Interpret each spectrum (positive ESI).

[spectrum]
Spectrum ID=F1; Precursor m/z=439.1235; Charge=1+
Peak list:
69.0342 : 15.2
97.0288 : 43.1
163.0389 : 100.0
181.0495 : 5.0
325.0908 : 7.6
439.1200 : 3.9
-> C20H23O11+; most likely C20H22O11 as [M+H]+. No structure assigned. RT = 2.0 min.
Annotated peaks: m/z 69.0342 C4H5O+; m/z 97.0288 C5H5O2+; m/z 181.0495 C9H9O4+; m/z 325.0908 C15H17O8+ (C5H6O3 lost); m/z 439.1200 C20H23O11+ precursor
Ranked candidates for C20H22O11 [M+H]+: O=C(C=Cc1ccc(O)c(O)c1)OCC1OC(OCC2=CCOC2=O)C(O)C(O)C1O (in silico): 14%; none of these: 86%

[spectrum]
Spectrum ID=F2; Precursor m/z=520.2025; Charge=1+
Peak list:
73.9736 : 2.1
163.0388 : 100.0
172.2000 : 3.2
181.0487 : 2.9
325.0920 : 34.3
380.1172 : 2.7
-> The ion is C22H34NO13+. RT = 2.1 min.
Annotated peaks: m/z 325.0920 C15H17O8+ (C7H17NO5 lost)
Ranked candidates for C22H30O13 [M+NH4]+: Cibotiumbaroside b, COC1CC(O)(COC2OC(CO)C(OC(=O)C=Cc3ccc(O)c(O)c3)C(O)C2O)C(OC)O1: 16%; none of these: 84%

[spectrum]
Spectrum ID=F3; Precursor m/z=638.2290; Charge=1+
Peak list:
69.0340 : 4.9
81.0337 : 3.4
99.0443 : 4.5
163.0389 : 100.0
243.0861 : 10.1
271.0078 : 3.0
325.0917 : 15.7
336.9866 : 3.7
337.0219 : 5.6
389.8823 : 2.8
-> C26H40NO17+; most likely C26H36O17 as [M+NH4]+. No structure assigned. RT = 2.4 min.
Annotated peaks: m/z 69.0340 C4H5O+; m/z 99.0443 C5H7O2+; m/z 243.0861 C11H15O6+; m/z 325.0917 C15H17O8+

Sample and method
Organism: Dicksonia antarctica
Mass spectrometer: Orbitrap Fusion
Sample: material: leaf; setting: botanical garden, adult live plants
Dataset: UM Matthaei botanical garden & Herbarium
